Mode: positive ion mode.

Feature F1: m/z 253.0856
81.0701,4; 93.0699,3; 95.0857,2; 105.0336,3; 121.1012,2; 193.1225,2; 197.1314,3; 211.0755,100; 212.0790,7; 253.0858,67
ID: Composition C16H13O3+; not identified further. Retention time: 234 s.
Peak formulas, by exact mass: 211.0755 C14H11O2+ (loss of C2H2O); 253.0858 precursor

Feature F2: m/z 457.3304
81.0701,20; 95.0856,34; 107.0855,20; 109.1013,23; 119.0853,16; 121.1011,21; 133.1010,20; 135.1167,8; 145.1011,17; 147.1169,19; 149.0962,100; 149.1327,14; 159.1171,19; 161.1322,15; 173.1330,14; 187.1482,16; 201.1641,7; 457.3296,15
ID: Composition C29H45O4+; not identified further. Retention time: 292 s.
Peak formulas, by exact mass: 81.0701 C6H9+; 95.0856 C7H11+; 107.0855 C8H11+; 109.1013 C8H13+; 119.0853 C9H11+; 121.1011 C9H13+; 133.1010 C10H13+; 135.1167 C10H15+; 145.1011 C11H13+; 147.1169 C11H15+; 149.0962 C10H13O+; 149.1327 C11H17+; 159.1171 C12H15+; 161.1322 C12H17+; 173.1330 C13H17+; 187.1482 C14H19+; 201.1641 C15H21+; 457.3296 precursor

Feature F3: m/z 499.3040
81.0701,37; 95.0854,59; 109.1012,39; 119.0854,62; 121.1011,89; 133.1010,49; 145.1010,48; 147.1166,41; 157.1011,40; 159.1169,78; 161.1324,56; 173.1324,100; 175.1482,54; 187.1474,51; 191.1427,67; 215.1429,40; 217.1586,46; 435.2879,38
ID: Composition C30H43O6+; not identified further. Retention time: 300 s.
Peak formulas, by exact mass: 81.0701 C6H9+; 95.0854 C7H11+; 109.1012 C8H13+; 119.0854 C9H11+; 121.1011 C9H13+; 133.1010 C10H13+; 145.1010 C11H13+; 147.1166 C11H15+; 157.1011 C12H13+; 159.1169 C12H15+; 161.1324 C12H17+; 173.1324 C13H17+; 175.1482 C13H19+; 187.1474 C14H19+; 191.1427 C13H19O+; 215.1429 C15H19O+; 217.1586 C15H21O+; 435.2879 C29H39O3+ (loss of CH2O2 + H2O)

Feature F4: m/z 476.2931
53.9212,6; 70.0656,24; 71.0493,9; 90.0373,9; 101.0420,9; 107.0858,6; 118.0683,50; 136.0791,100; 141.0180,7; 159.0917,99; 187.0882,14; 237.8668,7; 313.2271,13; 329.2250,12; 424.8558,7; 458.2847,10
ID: Ion C26H42N3O3S+, likely [M+H]+ of C26H41N3O3S; structure open. Retention time: 365 s.
Peak formulas, by exact mass: 70.0656 C4H8N+; 71.0493 C4H7O+; 90.0373 C3H8NS+; 101.0420 C5H9S+; 107.0858 C8H11+; 118.0683 C5H12NS+; 136.0791 C5H14NOS+; 159.0917 C10H11N2+; 313.2271 C20H29N2O+; 458.2847 C26H40N3O2S+ (loss of H2O)
Chance of each structure for C26H41N3O3S [M+H]+: CCCCCCCCCC(=O)NC(Cc1c[nH]c2ccccc12)C(=O)NC(CO)CCSC (in silico) 0.17; not listed 0.83

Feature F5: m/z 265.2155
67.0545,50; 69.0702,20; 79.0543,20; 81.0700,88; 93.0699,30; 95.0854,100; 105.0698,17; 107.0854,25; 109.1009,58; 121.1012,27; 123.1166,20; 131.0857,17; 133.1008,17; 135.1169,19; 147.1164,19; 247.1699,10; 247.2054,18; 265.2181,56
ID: FA 17:2;O, C17H30O3, [M+H-H2O]+ (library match). Retention time: 258 s.
Peak formulas, by exact mass: 67.0545 C5H7+; 69.0702 C5H9+; 79.0543 C6H7+; 81.0700 C6H9+; 93.0699 C7H9+; 95.0854 C7H11+; 105.0698 C8H9+; 107.0854 C8H11+; 109.1009 C8H13+; 121.1012 C9H13+; 123.1166 C9H15+; 131.0857 C10H11+; 133.1008 C10H13+; 135.1169 C10H15+; 147.1164 C11H15+; 265.2181 precursor

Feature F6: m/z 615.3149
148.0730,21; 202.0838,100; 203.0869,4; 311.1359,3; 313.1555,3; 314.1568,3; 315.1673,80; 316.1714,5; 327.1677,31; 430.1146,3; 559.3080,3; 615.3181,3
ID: Ion C33H44N4NaO6+, likely [M+Na]+ of C33H44N4O6; structure open. Class: Tetrapyrroles and derivatives. Retention time: 398 s.
Peak formulas, by exact mass: 148.0730 C7H11NNaO+; 202.0838 C10H13NNaO2+; 615.3181 precursor
Chance of each structure for C33H44N4O6 [M+Na]+: C=CC1=C(C)C(Cc2[nH]c(CC3=C(CCC(=O)O)C(C)C(=CC4NC(=O)C(C)C4CC)N3)c(CCC(=O)O)c2C)NC1=O 0.14; not listed 0.86

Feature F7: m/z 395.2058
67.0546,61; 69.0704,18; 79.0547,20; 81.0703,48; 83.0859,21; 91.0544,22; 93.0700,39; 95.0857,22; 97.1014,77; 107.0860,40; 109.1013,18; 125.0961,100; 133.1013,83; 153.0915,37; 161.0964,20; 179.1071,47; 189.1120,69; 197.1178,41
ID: Formula only (level 4): C21H30O7, [M+H]+. Retention time: 244 s.
Peak formulas, by exact mass: 67.0546 C5H7+; 69.0704 C5H9+; 79.0547 C6H7+; 81.0703 C6H9+; 83.0859 C6H11+; 91.0544 C7H7+; 93.0700 C7H9+; 95.0857 C7H11+; 97.1014 C7H13+; 107.0860 C8H11+; 109.1013 C8H13+; 125.0961 C8H13O+; 133.1013 C10H13+; 153.0915 C9H13O2+; 161.0964 C11H13O+; 179.1071 C11H15O2+; 189.1120 C9H17O4+; 197.1178 C11H17O3+

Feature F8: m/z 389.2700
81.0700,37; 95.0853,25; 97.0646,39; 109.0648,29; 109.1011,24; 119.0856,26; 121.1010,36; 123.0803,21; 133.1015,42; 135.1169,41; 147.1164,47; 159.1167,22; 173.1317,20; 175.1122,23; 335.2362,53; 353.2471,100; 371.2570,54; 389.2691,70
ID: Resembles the [M+H-H2O]+ spectrum of Deoxycholic acid (CC(CCC(=O)O)C1CCC2C3CCC4CC(O)CCC4(C)C3CC(O)C12C, m/z 375.2894); the precursor differs by +O -H2. Ion formula C24H37O4+. The link is tentative. Retention time: 311 s.
Peak formulas, by exact mass: 81.0700 C6H9+; 95.0853 C7H11+; 97.0646 C6H9O+; 109.0648 C7H9O+; 109.1011 C8H13+; 119.0856 C9H11+; 121.1010 C9H13+; 123.0803 C8H11O+; 133.1015 C10H13+; 135.1169 C10H15+; 147.1164 C11H15+; 159.1167 C12H15+; 173.1317 C13H17+; 175.1122 C12H15O+; 335.2362 C24H31O+ (loss of 3 H2O); 353.2471 C24H33O2+ (loss of 2 H2O); 371.2570 C24H35O3+ (loss of H2O); 389.2691 precursor

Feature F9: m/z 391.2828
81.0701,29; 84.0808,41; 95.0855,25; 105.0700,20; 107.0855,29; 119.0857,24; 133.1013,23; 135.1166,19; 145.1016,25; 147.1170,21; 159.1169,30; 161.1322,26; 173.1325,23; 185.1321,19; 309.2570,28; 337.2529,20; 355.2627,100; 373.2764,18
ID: [M+H-H2O]+, C24H40O5, CC(CCC(=O)O)C1CCC2C3C(O)CC4CC(O)CCC4(C)C3CC(O)C12C, cholic acid [level 2]. Retention time: 259 s.
Peak formulas, by exact mass: 81.0701 C6H9+; 95.0855 C7H11+; 105.0700 C8H9+; 107.0855 C8H11+; 119.0857 C9H11+; 133.1013 C10H13+; 135.1166 C10H15+; 145.1016 C11H13+; 147.1170 C11H15+; 159.1169 C12H15+; 161.1322 C12H17+; 173.1325 C13H17+; 185.1321 C14H17+; 309.2570 C23H33+ (loss of CH6O4); 337.2529 C24H33O+ (loss of 3 H2O); 355.2627 C24H35O2+ (loss of 2 H2O)

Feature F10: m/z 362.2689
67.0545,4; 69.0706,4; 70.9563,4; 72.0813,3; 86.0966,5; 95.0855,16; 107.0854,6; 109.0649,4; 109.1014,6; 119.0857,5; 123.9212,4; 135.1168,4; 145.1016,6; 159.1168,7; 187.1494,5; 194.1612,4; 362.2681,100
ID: Composition C22H36NO3+; not identified further. Retention time: 280 s.
Peak formulas, by exact mass: 67.0545 C5H7+; 69.0706 C5H9+; 72.0813 C4H10N+; 86.0966 C5H12N+; 95.0855 C7H11+; 107.0854 C8H11+; 109.0649 C7H9O+; 109.1014 C8H13+; 119.0857 C9H11+; 135.1168 C10H15+; 145.1016 C11H13+; 159.1168 C12H15+; 362.2681 precursor

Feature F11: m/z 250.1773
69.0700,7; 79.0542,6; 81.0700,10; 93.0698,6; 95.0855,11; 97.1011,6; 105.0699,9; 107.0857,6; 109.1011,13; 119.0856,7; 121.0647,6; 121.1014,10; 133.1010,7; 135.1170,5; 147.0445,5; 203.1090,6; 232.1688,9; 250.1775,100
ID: Composition C13H25NNaO2+; not identified further. Another ion of the same compound would help confirm this. Retention time: 285 s.
Peak formulas, by exact mass: 69.0700 C5H9+; 79.0542 C6H7+; 81.0700 C6H9+; 93.0698 C7H9+; 95.0855 C7H11+; 97.1011 C7H13+; 105.0699 C8H9+; 107.0857 C8H11+; 109.1011 C8H13+; 119.0856 C9H11+; 121.0647 C8H9O+; 121.1014 C9H13+; 133.1010 C10H13+; 135.1170 C10H15+; 250.1775 precursor

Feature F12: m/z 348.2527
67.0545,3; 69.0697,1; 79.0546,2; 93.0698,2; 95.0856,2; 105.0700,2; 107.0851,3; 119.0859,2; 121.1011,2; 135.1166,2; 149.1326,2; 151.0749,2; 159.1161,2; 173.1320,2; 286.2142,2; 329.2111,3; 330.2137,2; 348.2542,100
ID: Composition C21H34NO3+; not identified further. Class: Steroids and steroid derivatives. Retention time: 262 s.
Peak formulas, by exact mass: 67.0545 C5H7+; 69.0697 C5H9+; 79.0546 C6H7+; 93.0698 C7H9+; 95.0856 C7H11+; 105.0700 C8H9+; 107.0851 C8H11+; 119.0859 C9H11+; 121.1011 C9H13+; 135.1166 C10H15+; 149.1326 C11H17+; 151.0749 C9H11O2+; 159.1161 C12H15+; 173.1320 C13H17+; 348.2542 precursor

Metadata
Sample origin: Mus musculus
Instrument: Q Exactive
Preparation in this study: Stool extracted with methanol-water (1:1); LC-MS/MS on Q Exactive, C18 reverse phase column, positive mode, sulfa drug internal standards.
Time: post stress
Method: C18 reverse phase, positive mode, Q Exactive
Latitude and longitude as deposited: 42.06 N, 87.67 W
Treatment: MV
Extract: methanol-water (1:1)
Material: stool
Strain: C57BL/6N
Sleep: sleep deprivation
Dataset: ONR Primary - Stool
Repository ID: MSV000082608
